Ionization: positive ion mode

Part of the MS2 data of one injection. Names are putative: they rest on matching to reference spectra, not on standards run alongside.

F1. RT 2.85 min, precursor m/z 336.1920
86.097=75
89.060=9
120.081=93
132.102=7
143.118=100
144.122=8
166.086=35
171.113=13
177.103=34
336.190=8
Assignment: Ion formula C17H26N3O4+; adduct and structure open.
Peak formulas, by exact mass: 86.097 C5H12N+ | 120.081 C8H10N+ | 132.102 C6H14NO2+ | 143.118 C7H15N2O+ | 166.086 C9H12NO2+ | 171.113 C8H15N2O2+ | 177.103 C10H13N2O+ | 336.190 C17H26N3O4+ (precursor)

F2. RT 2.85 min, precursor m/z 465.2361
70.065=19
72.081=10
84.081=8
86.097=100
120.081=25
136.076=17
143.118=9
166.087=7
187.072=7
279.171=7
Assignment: Likely formula C22H32N4O7 ([M+H]+, ion C22H33N4O7+). Likely class: Polypeptides.
Peak formulas, by exact mass: 70.065 C4H8N+ | 72.081 C4H10N+ | 84.081 C5H10N+ | 86.097 C5H12N+ | 120.081 C8H10N+ | 136.076 C8H10NO+ | 143.118 C7H15N2O+ | 166.087 C9H12NO2+ | 187.072 C7H11N2O4+ | 279.171 C15H23N2O3+

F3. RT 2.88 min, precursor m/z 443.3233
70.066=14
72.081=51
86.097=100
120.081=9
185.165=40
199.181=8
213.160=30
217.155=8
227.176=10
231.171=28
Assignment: Likely formula C22H42N4O5 ([M+H]+, ion C22H43N4O5+). Likely class: Polypeptides.
Peak formulas, by exact mass: 70.066 C4H8N+ | 72.081 C4H10N+ | 86.097 C5H12N+ | 120.081 C8H10N+ | 185.165 C10H21N2O+ | 199.181 C11H23N2O+ | 213.160 C11H21N2O2+ | 217.155 C10H21N2O3+ | 227.176 C12H23N2O2+ | 231.171 C11H23N2O3+

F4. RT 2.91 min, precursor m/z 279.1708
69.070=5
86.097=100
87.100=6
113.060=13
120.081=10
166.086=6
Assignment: Likely formula C15H22N2O3 ([M+H]+, ion C15H23N2O3+). Likely class: Carboxylic acids and derivatives.
Peak formulas, by exact mass: 69.070 C5H9+ | 86.097 C5H12N+ | 113.060 C6H9O2+ | 120.081 C8H10N+ | 166.086 C9H12NO2+
Structure candidates for C15H22N2O3 [M+H]+, most likely first: 0.06 H-Leu-Phe-OH, CC(C)CC(N)C(=O)NC(Cc1ccccc1)C(=O)O | 0.04 H-Ile-Phe, CCC(C)C(N)C(=O)NC(Cc1ccccc1)C(=O)O | 0.90 not listed

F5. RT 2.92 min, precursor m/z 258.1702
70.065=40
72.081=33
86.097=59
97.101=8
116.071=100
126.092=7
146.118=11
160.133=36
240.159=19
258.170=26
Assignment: Likely formula C13H23NO4 ([M+H]+, ion C13H24NO4+). Likely class: Carboxylic acids and derivatives.
Peak formulas, by exact mass: 70.065 C4H8N+ | 72.081 C4H10N+ | 86.097 C5H12N+ | 97.101 C7H13+ | 116.071 C5H10NO2+ | 126.092 C7H12NO+ | 146.118 C7H16NO2+ | 160.133 C8H18NO2+ | 240.159 C13H22NO3+ | 258.170 C13H24NO4+ (precursor)
Structure candidates for C13H23NO4 [M+H]+, most likely first: 0.12 CCCCCC(O)CC(=O)N1CCCC1C(=O)O (in silico) | 0.88 not listed

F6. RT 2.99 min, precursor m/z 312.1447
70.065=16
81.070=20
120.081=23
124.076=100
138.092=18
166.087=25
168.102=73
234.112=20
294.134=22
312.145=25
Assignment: Likely formula C15H21NO6 ([M+H]+, ion C15H22NO6+).
Peak formulas, by exact mass: 70.065 C4H8N+ | 81.070 C6H9+ | 120.081 C8H10N+ | 124.076 C7H10NO+ | 138.092 C8H12NO+ | 166.087 C9H12NO2+ | 168.102 C9H14NO2+ | 234.112 C13H16NO3+ | 294.134 C15H20NO5+ | 312.145 C15H22NO6+ (precursor)

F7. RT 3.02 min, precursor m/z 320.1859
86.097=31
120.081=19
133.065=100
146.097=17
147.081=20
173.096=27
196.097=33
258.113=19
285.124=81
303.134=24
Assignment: Ion formula C18H26NO4+; adduct and structure open.
Peak formulas, by exact mass: 133.065 C9H9O+ | 147.081 C10H11O+ | 173.096 C12H13O+ | 196.097 C10H14NO3+ | 258.113 C15H16NO3+

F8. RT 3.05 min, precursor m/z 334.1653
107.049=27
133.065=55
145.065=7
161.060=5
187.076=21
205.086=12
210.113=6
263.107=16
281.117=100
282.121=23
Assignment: Likely formula C18H20O5 ([M+NH4]+, ion C18H24NO5+).
Peak formulas, by exact mass: 107.049 C7H7O+ | 133.065 C9H9O+ | 145.065 C10H9O+ | 161.060 C10H9O2+ | 187.076 C12H11O2+ | 205.086 C12H13O3+ | 210.113 C11H16NO3+ | 263.107 C18H15O2+ | 281.117 C18H17O3+

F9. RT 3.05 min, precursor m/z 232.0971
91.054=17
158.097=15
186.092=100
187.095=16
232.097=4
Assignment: Likely formula C13H13NO3 ([M+H]+, ion C13H14NO3+).
Peak formulas, by exact mass: 91.054 C7H7+ | 158.097 C11H12N+ | 186.092 C12H12NO+ | 232.097 C13H14NO3+ (precursor)

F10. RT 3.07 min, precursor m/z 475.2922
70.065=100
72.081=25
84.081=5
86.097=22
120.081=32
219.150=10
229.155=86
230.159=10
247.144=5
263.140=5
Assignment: Likely formula C25H38N4O5 ([M+H]+, ion C25H39N4O5+). Likely class: Polypeptides.
Peak formulas, by exact mass: 70.065 C4H8N+ | 72.081 C4H10N+ | 84.081 C5H10N+ | 86.097 C5H12N+ | 120.081 C8H10N+ | 219.150 C13H19N2O+ | 229.155 C11H21N2O3+ | 247.144 C14H19N2O2+ | 263.140 C14H19N2O3+
Structure candidates for C25H38N4O5 [M+H]+, most likely first: 0.13 CCC(C)C(NC(=O)C1CCCN1C(=O)C(Cc1ccccc1)NC(=O)C(N)C(C)C)C(=O)O (in silico) | 0.05 CC(C)CC(NC(=O)C1CCCN1C(=O)C(Cc1ccccc1)NC(=O)C(N)C(C)C)C(=O)O (in silico) | 0.82 not listed

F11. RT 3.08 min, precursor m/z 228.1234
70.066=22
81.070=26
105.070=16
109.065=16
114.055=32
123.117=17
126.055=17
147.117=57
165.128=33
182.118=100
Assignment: Likely formula C11H17NO4 ([M+H]+, ion C11H18NO4+). Likely class: Carboxylic acids and derivatives.
Peak formulas, by exact mass: 70.066 C4H8N+ | 81.070 C6H9+ | 105.070 C8H9+ | 109.065 C7H9O+ | 114.055 C5H8NO2+ | 123.117 C9H15+ | 126.055 C6H8NO2+ | 182.118 C10H16NO2+
Structure candidates for C11H17NO4 [M+H]+, most likely first: 0.20 CCC(C)C(C(=O)O)N1C(=O)CC(C)C1=O | 0.80 not listed

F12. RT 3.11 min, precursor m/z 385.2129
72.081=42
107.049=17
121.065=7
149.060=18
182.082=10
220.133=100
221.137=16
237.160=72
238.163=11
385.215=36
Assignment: Ion formula C22H29N2O4+; adduct and structure open.
Peak formulas, by exact mass: 72.081 C4H10N+ | 107.049 C7H7O+ | 121.065 C8H9O+ | 149.060 C9H9O2+ | 182.082 C9H12NO3+ | 220.133 C13H18NO2+ | 237.160 C13H21N2O2+ | 385.215 C22H29N2O4+ (precursor)

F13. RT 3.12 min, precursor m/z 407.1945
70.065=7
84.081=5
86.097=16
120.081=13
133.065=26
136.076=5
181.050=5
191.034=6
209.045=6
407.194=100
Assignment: Likely formula C22H28N2O4 ([M+Na]+, ion C22H28N2NaO4+). This ion alone may not settle the call.
Peak formulas, by exact mass: 70.065 C4H8N+ | 84.081 C5H10N+ | 86.097 C5H12N+ | 120.081 C8H10N+ | 133.065 C9H9O+ | 136.076 C8H10NO+ | 181.050 C9H9O4+ | 191.034 C10H7O4+ | 209.045 C11H8NNaO2+• | 407.194 C22H28N2NaO4+ (precursor)

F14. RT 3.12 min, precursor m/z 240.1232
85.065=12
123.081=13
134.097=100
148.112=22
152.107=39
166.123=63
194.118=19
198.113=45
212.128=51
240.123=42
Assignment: Ion formula C12H18NO4+; adduct and structure open.
Peak formulas, by exact mass: 85.065 C5H9O+ | 123.081 C8H11O+ | 134.097 C9H12N+ | 148.112 C10H14N+ | 152.107 C9H14NO+ | 166.123 C10H16NO+ | 194.118 C11H16NO2+ | 198.113 C10H16NO3+ | 212.128 C11H18NO3+ | 240.123 C12H18NO4+ (precursor)

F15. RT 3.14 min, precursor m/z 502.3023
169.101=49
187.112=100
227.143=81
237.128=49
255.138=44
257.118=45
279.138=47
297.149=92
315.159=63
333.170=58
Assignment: Ion formula C25H44NO9+; adduct and structure open.
Peak formulas, by exact mass: 169.101 C13H13+ | 187.112 C13H15O+ | 227.143 C16H19O+ | 237.128 C17H17O+ | 255.138 C17H19O2+ | 257.118 C16H17O3+

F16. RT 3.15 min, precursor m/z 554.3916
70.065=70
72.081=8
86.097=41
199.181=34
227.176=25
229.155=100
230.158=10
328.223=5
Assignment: Likely formula C28H51N5O6 ([M+H]+, ion C28H52N5O6+). Likely class: Polypeptides.
Peak formulas, by exact mass: 70.065 C4H8N+ | 72.081 C4H10N+ | 86.097 C5H12N+ | 199.181 C11H23N2O+ | 227.176 C12H23N2O2+ | 229.155 C11H21N2O3+ | 328.223 C16H30N3O4+

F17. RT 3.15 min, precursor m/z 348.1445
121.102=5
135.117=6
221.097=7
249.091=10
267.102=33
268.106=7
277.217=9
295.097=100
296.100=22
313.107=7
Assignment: Likely formula C18H18O6 ([M+NH4]+, ion C18H22NO6+).
Peak formulas, by exact mass: 121.102 C9H13+ | 135.117 C10H15+ | 221.097 C16H13O+ | 249.091 C17H13O2+ | 267.102 C17H15O3+ | 295.097 C18H15O4+ | 313.107 C18H17O5+
Structure candidates for C18H18O6 [M+NH4]+, most likely first: 0.21 O=C(O)CCc1ccc(O)c(-c2cc(CCC(=O)O)ccc2O)c1 | 0.05 2,2-bis(3-hydroxyphenyl)hexanedioic acid, O=C(O)CCCC(C(=O)O)(c1cccc(O)c1)c1cccc(O)c1 | 0.74 not listed

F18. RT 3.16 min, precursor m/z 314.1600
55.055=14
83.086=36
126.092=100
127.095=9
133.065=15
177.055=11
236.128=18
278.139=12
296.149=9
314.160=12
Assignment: Ion formula C15H24NO6+; adduct and structure open. Likely class: Carboxylic acids and derivatives.
Peak formulas, by exact mass: 55.055 C4H7+ | 83.086 C6H11+ | 126.092 C7H12NO+ | 133.065 C9H9O+ | 236.128 C13H18NO3+ | 278.139 C15H20NO4+ | 296.149 C15H22NO5+ | 314.160 C15H24NO6+ (precursor)

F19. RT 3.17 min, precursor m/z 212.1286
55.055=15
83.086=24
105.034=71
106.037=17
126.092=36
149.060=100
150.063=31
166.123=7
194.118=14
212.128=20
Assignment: Ion formula C11H18NO3+; adduct and structure open.
Peak formulas, by exact mass: 55.055 C4H7+ | 83.086 C6H11+ | 105.034 C7H5O+ | 149.060 C9H9O2+ | 166.123 C10H16NO+ | 194.118 C11H16NO2+ | 212.128 C11H18NO3+ (precursor)

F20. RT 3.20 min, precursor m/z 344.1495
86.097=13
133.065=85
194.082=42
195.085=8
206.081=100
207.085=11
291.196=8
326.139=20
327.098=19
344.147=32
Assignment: Likely formula C19H21NO5 ([M+H]+, ion C19H22NO5+).
Peak formulas, by exact mass: 86.097 C5H12N+ | 133.065 C9H9O+ | 194.082 C10H12NO3+ | 206.081 C11H12NO3+ | 326.139 C19H20NO4+ | 344.147 C19H22NO5+ (precursor)

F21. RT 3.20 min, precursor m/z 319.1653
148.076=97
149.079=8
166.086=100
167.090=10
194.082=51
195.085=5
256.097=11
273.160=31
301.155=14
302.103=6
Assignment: Ion formula C17H23N2O4+; adduct and structure open.
Peak formulas, by exact mass: 148.076 C9H10NO+ | 166.086 C9H12NO2+ | 194.082 C10H12NO3+ | 256.097 C15H14NO3+ | 273.160 C16H21N2O2+ | 301.155 C17H21N2O3+

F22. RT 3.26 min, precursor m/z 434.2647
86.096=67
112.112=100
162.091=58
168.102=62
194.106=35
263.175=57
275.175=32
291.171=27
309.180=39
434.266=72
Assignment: Likely formula C23H35N3O5 ([M+H]+, ion C23H36N3O5+).
Peak formulas, by exact mass: 86.096 C5H12N+ | 112.112 C7H14N+ | 162.091 C10H12NO+ | 168.102 C9H14NO2+ | 194.106 C10H14N2O2+• | 263.175 C15H23N2O2+ | 275.175 C16H23N2O2+ | 291.171 C16H23N2O3+ | 309.180 C16H25N2O4+ | 434.266 C23H36N3O5+ (precursor)

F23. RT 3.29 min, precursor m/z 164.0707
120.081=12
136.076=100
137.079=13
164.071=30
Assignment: Ion formula C9H10NO2+; adduct and structure open.
Peak formulas, by exact mass: 120.081 C8H10N+ | 136.076 C8H10NO+ | 164.071 C9H10NO2+ (precursor)

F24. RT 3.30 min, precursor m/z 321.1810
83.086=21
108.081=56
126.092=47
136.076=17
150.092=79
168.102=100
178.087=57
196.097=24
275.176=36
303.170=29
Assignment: Ion formula C17H25N2O4+; adduct and structure open.
Peak formulas, by exact mass: 83.086 C6H11+ | 108.081 C7H10N+ | 126.092 C7H12NO+ | 136.076 C8H10NO+ | 150.092 C9H12NO+ | 168.102 C9H14NO2+ | 178.087 C10H12NO2+ | 196.097 C10H14NO3+ | 275.176 C16H23N2O2+ | 303.170 C17H23N2O3+

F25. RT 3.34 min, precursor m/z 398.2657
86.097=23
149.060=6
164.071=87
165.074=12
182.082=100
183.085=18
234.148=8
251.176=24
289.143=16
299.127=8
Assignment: No annotation.

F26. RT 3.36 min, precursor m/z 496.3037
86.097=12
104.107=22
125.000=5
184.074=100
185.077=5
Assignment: [M+H]+ of PC 15:0, C23H46NO8P.
Peak formulas, by exact mass: 86.097 C5H12N+ | 104.107 C5H14NO+ | 125.000 C2H6O4P+ | 184.074 C5H15NO4P+

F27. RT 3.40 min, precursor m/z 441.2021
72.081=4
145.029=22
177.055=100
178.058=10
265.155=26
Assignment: Formula C24H28N2O6, ion [M+H]+. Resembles Diferuloyl putrescine (COc1cc(C=CC(=O)NCCCCNC(=O)C=Cc2ccc(O)c(OC)c2)ccc1O) but not peak for peak; possibly an isomer. Class: Benzenoids > Phenols.
Peak formulas, by exact mass: 145.029 C9H5O2+ | 177.055 C10H9O3+ | 265.155 C14H21N2O3+

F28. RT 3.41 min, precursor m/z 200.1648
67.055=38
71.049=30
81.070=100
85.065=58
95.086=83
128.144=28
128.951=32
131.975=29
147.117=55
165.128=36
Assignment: Ion formula C11H22NO2+; adduct and structure open.
Peak formulas, by exact mass: 67.055 C5H7+ | 71.049 C4H7O+ | 81.070 C6H9+ | 85.065 C5H9O+ | 95.086 C7H11+ | 147.117 C11H15+ | 165.128 C11H17O+

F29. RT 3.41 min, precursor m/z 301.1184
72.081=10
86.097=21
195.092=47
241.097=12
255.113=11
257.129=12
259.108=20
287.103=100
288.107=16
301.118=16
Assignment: Likely formula C16H16N2O4 ([M+H]+, ion C16H17N2O4+).
Peak formulas, by exact mass: 72.081 C4H10N+ | 195.092 C13H11N2+ | 241.097 C14H13N2O2+ | 255.113 C15H15N2O2+ | 257.129 C15H17N2O2+ | 259.108 C14H15N2O3+ | 287.103 C15H15N2O4+ | 301.118 C16H17N2O4+ (precursor)

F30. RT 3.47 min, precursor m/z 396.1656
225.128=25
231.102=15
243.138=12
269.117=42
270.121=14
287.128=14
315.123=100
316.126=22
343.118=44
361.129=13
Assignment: Likely formula C19H22O8 ([M+NH4]+, ion C19H26NO8+).
Peak formulas, by exact mass: 225.128 C16H17O+ | 231.102 C14H15O3+ | 243.138 C16H19O2+ | 269.117 C17H17O3+ | 287.128 C17H19O4+ | 315.123 C18H19O5+ | 343.118 C19H19O6+ | 361.129 C19H21O7+

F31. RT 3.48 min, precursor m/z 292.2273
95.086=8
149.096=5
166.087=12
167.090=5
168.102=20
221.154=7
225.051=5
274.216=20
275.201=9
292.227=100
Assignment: Ion formula C18H30NO2+; adduct and structure open.
Peak formulas, by exact mass: 95.086 C7H11+ | 149.096 C10H13O+ | 166.087 C9H12NO2+ | 168.102 C9H14NO2+ | 221.154 C14H21O2+ | 274.216 C18H28NO+ | 275.201 C18H27O2+ | 292.227 C18H30NO2+ (precursor)
Structure candidates, most likely first: 0.23 Nandrolone, CC12CCC3C4CCC(=O)C=C4CCC3C1CCC2O as [M+NH4]+ | 0.08 CC12CCC3C(CCC4NC(=O)CCC43C)C1CCC2O as [M+H]+ | 0.69 not listed

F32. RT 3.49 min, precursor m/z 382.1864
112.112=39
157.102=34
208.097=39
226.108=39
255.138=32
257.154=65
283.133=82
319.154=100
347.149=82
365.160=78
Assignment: Ion formula C19H28NO7+; adduct and structure open.
Peak formulas, by exact mass: 157.102 C12H13+ | 208.097 C11H14NO3+ | 226.108 C11H16NO4+ | 255.138 C17H19O2+ | 257.154 C17H21O2+ | 283.133 C18H19O3+ | 319.154 C18H23O5+ | 347.149 C19H23O6+ | 365.160 C19H25O7+

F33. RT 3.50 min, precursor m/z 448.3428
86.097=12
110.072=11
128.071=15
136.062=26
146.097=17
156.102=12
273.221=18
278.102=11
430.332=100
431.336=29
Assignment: Ion formula C27H46NO4+; adduct and structure open.
Peak formulas, by exact mass: 86.097 C5H12N+ | 128.071 C6H10NO2+ | 146.097 C10H12N+ | 156.102 C8H14NO2+ | 273.221 C19H29O+ | 430.332 C27H44NO3+

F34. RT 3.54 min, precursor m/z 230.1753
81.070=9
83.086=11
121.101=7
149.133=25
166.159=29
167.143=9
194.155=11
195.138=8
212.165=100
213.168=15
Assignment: Likely formula C12H23NO3 ([M+H]+, ion C12H24NO3+). Likely class: Fatty Acyls.
Peak formulas, by exact mass: 81.070 C6H9+ | 83.086 C6H11+ | 121.101 C9H13+ | 149.133 C11H17+ | 166.159 C11H20N+ | 167.143 C11H19O+ | 194.155 C12H20NO+ | 195.138 C12H19O2+ | 212.165 C12H22NO2+
Structure candidates for C12H23NO3 [M+H]+, most likely first: 0.21 12-amino-12-oxododecanoic acid, NC(=O)CCCCCCCCCCC(=O)O (in silico) | 0.79 not listed

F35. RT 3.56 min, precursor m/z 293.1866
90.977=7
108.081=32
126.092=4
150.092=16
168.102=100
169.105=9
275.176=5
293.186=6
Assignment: Ion formula C16H25N2O3+; adduct and structure open.
Peak formulas, by exact mass: 108.081 C7H10N+ | 126.092 C7H12NO+ | 150.092 C9H12NO+ | 168.102 C9H14NO2+ | 275.176 C16H23N2O2+ | 293.186 C16H25N2O3+ (precursor)

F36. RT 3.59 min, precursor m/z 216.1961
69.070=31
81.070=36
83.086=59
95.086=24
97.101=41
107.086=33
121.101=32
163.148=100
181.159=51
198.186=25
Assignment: Ion formula C12H26NO2+; adduct and structure open.
Peak formulas, by exact mass: 69.070 C5H9+ | 81.070 C6H9+ | 83.086 C6H11+ | 95.086 C7H11+ | 97.101 C7H13+ | 107.086 C8H11+ | 121.101 C9H13+ | 163.148 C12H19+ | 181.159 C12H21O+ | 198.186 C12H24NO+

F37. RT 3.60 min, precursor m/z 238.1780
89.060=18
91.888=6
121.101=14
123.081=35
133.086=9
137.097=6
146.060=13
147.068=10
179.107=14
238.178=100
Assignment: Ion formula C12H25NNaO2+; adduct and structure open. This ion alone may not settle the call.
Peak formulas, by exact mass: 121.101 C9H13+ | 123.081 C8H11O+ | 137.097 C9H13O+ | 238.178 C12H25NNaO2+ (precursor)

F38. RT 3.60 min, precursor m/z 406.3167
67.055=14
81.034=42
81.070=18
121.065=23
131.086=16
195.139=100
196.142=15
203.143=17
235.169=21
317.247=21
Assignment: Likely formula C21H40O6 ([M+NH4]+, ion C21H44NO6+).
Peak formulas, by exact mass: 67.055 C5H7+ | 81.034 C5H5O+ | 81.070 C6H9+ | 121.065 C8H9O+ | 131.086 C10H11+ | 195.139 C12H19O2+ | 203.143 C14H19O+ | 317.247 C21H33O2+
